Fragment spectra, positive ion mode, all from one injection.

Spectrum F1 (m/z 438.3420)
Abundant, over 50%: 85.1013 [C6H13+] 71.0860 [C5H11+] 57.0705 [C4H9+]. Less abundant, 15 to 50%: 59.0498 [C3H7O+] 87.0442 [C4H7O2+] 103.0390 [C4H7O3+] 141.1638 [C10H21+] 281.1598 [C12H25O7+] 421.3161 [C22H45O7+ loss of NH3] 223.1180 [C9H19O6+].
Annotation: Ion C22H48NO7+, likely [M+NH4]+ of C22H44O7; structure open. It comes off at 851 s. CE 30.

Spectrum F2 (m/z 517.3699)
Abundant, over 50%: 517.3708 [C26H54NaO8+ (precursor)]. Low abundance, up to 15%: 59.0498 [C3H7O+] 68.0808.
Annotation: Ion C26H54NaO8+, likely [M+Na]+ of C26H54O8; structure open. Another ion of the same compound would help confirm this. It comes off at 864 s. CE 30.

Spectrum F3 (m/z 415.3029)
Abundant, over 50%: 415.3026 [C21H44NaO6+ (precursor)]. Low abundance, up to 15%: 119.0854 [C9H11+] 67.9089 59.0496 [C3H7O+] 89.0595 151.0748 [C9H11O2+].
Annotation: Ion C21H44NaO6+, likely [M+Na]+ of C21H44O6; structure open. Another ion of the same compound would help confirm this. It comes off at 844 s. CE 30.

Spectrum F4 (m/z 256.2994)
Abundant, over 50%: 256.2996 [C17H38N+ (precursor)]. Low abundance, up to 15%: 60.0813 [C3H10N+] 57.0705 [C4H9+] 68.0130 71.0859 [C5H11+] 68.0170.
Annotation: Composition C17H38N+; not identified further. It comes off at 859 s. CE 30.

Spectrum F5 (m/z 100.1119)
Abundant, over 50%: 83.0857 [C6H11+ loss of NH3] 55.0548 [C4H7+ loss of C2H7N]. Less abundant, 15 to 50%: 100.1119 [C6H14N+ (precursor)]. Low abundance, up to 15%: 56.0500 [C3H6N+ loss of C3H8] 82.0652 72.9790.
Annotation: Composition C6H14N+; not identified further. It comes off at 884 s. CE 30.

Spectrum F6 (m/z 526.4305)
Abundant, over 50%: 71.0860 [C5H11+] 89.0597 85.1013 [C6H13+] 57.0705 [C4H9+] 59.0497 [C3H7O+]. Less abundant, 15 to 50%: 509.4046 [C27H57O8+ loss of NH3] 117.0545 [C5H9O3+] 133.0858 177.1121 141.1637 [C10H21+].
Annotation: Ion C27H60NO8+, likely [M+NH4]+ of C27H56O8; structure open. It comes off at 867 s. CE 30.
Possible structures for C27H56O8 [M+NH4]+ (probability): CCCCCCCCCCOCC(C)OCC(C)OCC(C)OCCOCCOCCOCCO (in silico) 0.18; not listed 0.82

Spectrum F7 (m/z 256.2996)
Abundant, over 50%: 256.2997 [C17H38N+ (precursor)]. Low abundance, up to 15%: 60.0813 [C3H10N+] 68.0513 57.0704 [C4H9+] 71.0860 [C5H11+] 64.0734.
Annotation: Composition C17H38N+; not identified further. It comes off at 875 s. CE 30.

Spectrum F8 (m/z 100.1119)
Abundant, over 50%: 83.0857 [C6H11+ loss of NH3]. Less abundant, 15 to 50%: 55.0549 [C4H7+ loss of C2H7N] 100.1118 [C6H14N+ (precursor)]. Low abundance, up to 15%: 56.0501 [C3H6N+ loss of C3H8] 72.0811 [C4H10N+ loss of C2H4] 59.9309 82.0653 84.0891.
Annotation: Composition C6H14N+; not identified further. It comes off at 868 s. CE 30.

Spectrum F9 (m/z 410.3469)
Abundant, over 50%: 89.0597 393.3206 [C21H45O6+ loss of NH3]. Less abundant, 15 to 50%: 253.1644 [C11H25O6+] 85.1013 [C6H13+] 71.0860 [C5H11+] 57.0705 [C4H9+] 177.1120 133.0858. Low abundance, up to 15%: 59.0497 [C3H7O+] 394.3243.
Annotation: Ion C21H48NO6+, likely [M+NH4]+ of C21H44O6; structure open. It comes off at 827 s. CE 30.
Possible structures for C21H44O6 [M+NH4]+ (probability): CCCCCCCCCCOCCCOCCOCCOCCOCCO (in silico) 0.06; CCCCCCCCCCOCC(C)OCCOCCOCCOCCO (in silico) 0.05; not listed 0.89

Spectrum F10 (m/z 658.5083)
Abundant, over 50%: 89.0597 [C4H9O2+] 59.0497 [C3H7O+] 71.0860 [C5H11+] 85.1013 [C6H13+] 658.5095 [C33H72NO11+ (precursor)] 57.0705 [C4H9+]. Less abundant, 15 to 50%: 133.0857 [C6H13O3+] 117.0909 [C6H13O2+] 87.0441 [C4H7O2+] 177.1120 [C8H17O4+].
Annotation: Ion C33H72NO11+, likely [M+NH4]+ of C33H68O11; structure open. It comes off at 861 s. CE 30.
Possible structures for C33H68O11 [M+NH4]+ (probability): CCCCCCCCCCOCC(C)OCC(C)OCC(C)OCCOCCOCCOCCOCCOCCOCCO 0.49; not listed 0.51

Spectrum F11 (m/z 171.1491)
Abundant, over 50%: 171.1491 [C9H19N2O+ (precursor)] 89.0709 [C3H9N2O+ loss of C6H10] 72.0448 [C3H6NO+ loss of C6H13N]. Less abundant, 15 to 50%: 83.0857 [C6H11+ loss of C3H8N2O]. Low abundance, up to 15%: 55.0548 [C4H7+].
Annotation: Ion C9H19N2O+, likely [M+H]+ of C9H18N2O; structure open. It comes off at 869 s. CE 30.
Possible structures for C9H18N2O [M+H]+ (probability): 3-Cyclohexyl-1,1-dimethylurea, CN(C)C(=O)NC1CCCCC1 0.28; not listed 0.72

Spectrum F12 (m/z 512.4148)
Abundant, over 50%: 59.0498 [C3H7O+] 85.1014 [C6H13+] 89.0598 [C4H9O2+] 71.0861 [C5H11+] 57.0705 [C4H9+] 133.0859 [C6H13O3+]. Less abundant, 15 to 50%: 512.4149 [C26H58NO8+ (precursor)] 495.3889 [C26H55O8+ loss of NH3] 115.0754 [C6H11O2+] 117.0910 [C6H13O2+].
Annotation: Ion C26H58NO8+, likely [M+NH4]+ of C26H54O8; structure open. It comes off at 876 s. CE 30.
Possible structures for C26H54O8 [M+NH4]+ (probability): CCCCCCCCCCOCC(C)OCC(C)OCCOCCOCCOCCOCCO (in silico) 0.20; Dodecylheptaglycol, CCCCCCCCCCCCOCCOCCOCCOCCOCCOCCOCCO 0.03; not listed 0.77

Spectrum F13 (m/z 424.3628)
Abundant, over 50%: 117.0545 [C5H9O3+] 85.1013 [C6H13+] 89.0597 71.0860 [C5H11+] 407.3372 [C22H47O6+ loss of NH3] 133.0858 57.0705 [C4H9+]. Less abundant, 15 to 50%: 267.1438 59.0497 [C3H7O+] 273.2427.
Annotation: Ion C22H50NO6+, likely [M+NH4]+ of C22H46O6; structure open. It comes off at 849 s. CE 30.

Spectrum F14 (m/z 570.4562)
Abundant, over 50%: 85.1014 [C6H13+] 71.0860 [C5H11+] 89.0598 [C4H9O2+] 57.0705 [C4H9+] 59.0498 [C3H7O+]. Less abundant, 15 to 50%: 133.0859 [C6H13O3+] 117.0546 [C5H9O3+] 553.4316 [C29H61O9+ loss of NH3] 117.0911 [C6H13O2+] 141.1637 [C10H21+].
Annotation: Ion C29H64NO9+, likely [M+NH4]+ of C29H60O9; structure open. It comes off at 864 s. CE 30.
Possible structures for C29H60O9 [M+NH4]+ (probability): CCCCCCCCCCOCC(C)OCC(C)OCC(C)OCCOCCOCCOCCOCCO (in silico) 0.21; not listed 0.79

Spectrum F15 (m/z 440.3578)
Abundant, over 50%: 89.0597 [C4H9O2+]. Less abundant, 15 to 50%: 133.0857 [C6H13O3+] 423.3308 [C22H47O7+ loss of NH3] 283.1750 [C12H27O7+] 85.1013 [C6H13+] 71.0860 [C5H11+]. Low abundance, up to 15%: 57.0704 [C4H9+] 177.1120 [C8H17O4+] 59.0497 [C3H7O+] 440.3584 [C22H50NO7+ (precursor)].
Annotation: Ion C22H50NO7+, likely [M+NH4]+ of C22H46O7; structure open. Class: Organooxygen compounds. It comes off at 826 s. CE 30.
Possible structures for C22H46O7 [M+NH4]+ (probability): CCCCCCCCCCOCCOCCOCCOCCOCCOCCO 0.45; CC(C)CCCCCCCOCCOCCOCCOCCOCCOCCO 0.06; not listed 0.49

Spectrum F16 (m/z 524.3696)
Abundant, over 50%: 184.0731 [C5H15NO4P+] 104.1069 [C5H14NO+] 524.3707 [C26H55NO7P+ (precursor)]. Less abundant, 15 to 50%: 86.0965 [C5H12N+]. Low abundance, up to 15%: 124.9997 [C2H6O4P+] 60.0813 [C3H10N+] 506.3589 [C26H53NO6P+ loss of H2O] 57.0705 [C4H9+].
Annotation: [M+H]+ of LPC 18:0, C26H54NO7P (rule-based lipid annotation). It comes off at 854 s. CE 30.

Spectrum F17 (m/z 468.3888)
Abundant, over 50%: 89.0597 71.0860 [C5H11+] 85.1013 [C6H13+] 59.0497 [C3H7O+] 57.0705 [C4H9+]. Less abundant, 15 to 50%: 451.3627 [C24H51O7+ loss of NH3] 133.0859 177.1122 117.0909 [C6H13O2+] 253.1649 [C11H25O6+].
Annotation: Ion C24H54NO7+, likely [M+NH4]+ of C24H50O7; structure open. It comes off at 876 s. CE 30.
Possible structures for C24H50O7 [M+NH4]+ (probability): CCCCCCCCCCOCC(C)OCC(C)OCCOCCOCCOCCO (in silico) 0.17; not listed 0.83

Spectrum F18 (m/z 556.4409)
Abundant, over 50%: 89.0597 [C4H9O2+] 85.1013 [C6H13+] 71.0860 [C5H11+]. Less abundant, 15 to 50%: 57.0705 [C4H9+] 59.0497 [C3H7O+] 133.0858 [C6H13O3+] 539.4154 [C28H59O9+ loss of NH3] 87.0441 [C4H7O2+] 177.1120 [C8H17O4+] 101.0597 [C5H9O2+].
Annotation: Ion C28H62NO9+, likely [M+NH4]+ of C28H58O9; structure open. It comes off at 840 s. CE 30.
Possible structures for C28H58O9 [M+NH4]+ (probability): CCCCCCCCCCOCC(C)OCC(C)OCCOCCOCCOCCOCCOCCO 0.43; Octaethylene glycol monododecyl ether, CCCCCCCCCCCCOCCOCCOCCOCCOCCOCCOCCOCCO 0.05; not listed 0.52

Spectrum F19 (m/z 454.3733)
Abundant, over 50%: 89.0598 [C4H9O2+] 437.3473 [C23H49O7+ loss of NH3] 133.0859 [C6H13O3+] 85.1014 [C6H13+] 71.0860 [C5H11+]. Less abundant, 15 to 50%: 57.0705 [C4H9+] 297.1908 [C13H29O7+] 454.3746 [C23H52NO7+ (precursor)] 59.0498 [C3H7O+]. Low abundance, up to 15%: 273.2424.
Annotation: Ion C23H52NO7+, likely [M+NH4]+ of C23H48O7; structure open. Class: Organooxygen compounds. It comes off at 825 s. CE 30.
Possible structures for C23H48O7 [M+NH4]+ (probability): CCCCCCCCCCOCC(C)OCCOCCOCCOCCOCCO (in silico) 0.17; not listed 0.83

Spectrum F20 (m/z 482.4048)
Abundant, over 50%: 59.0498 [C3H7O+]. Less abundant, 15 to 50%: 71.0860 [C5H11+] 85.1013 [C6H13+] 57.0705 [C4H9+] 465.3792 [C25H53O7+ loss of NH3] 117.0910 [C6H13O2+] 89.0598 133.0859 175.1328 [C9H19O3+]. Low abundance, up to 15%: 87.0442 [C4H7O2+].
Annotation: Ion C25H56NO7+, likely [M+NH4]+ of C25H52O7; structure open. It comes off at 871 s. CE 30.
Possible structures for C25H52O7 [M+NH4]+ (probability): CCCCCCCCCCOCC(C)OCC(C)OCC(C)OCCOCCOCCO (in silico) 0.21; CCCCCCCCCCCCCOCCOCCOCCOCCOCCOCCO 0.03; not listed 0.76

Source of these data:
Acquired on: Thermo Scientific Q Exactive Plus
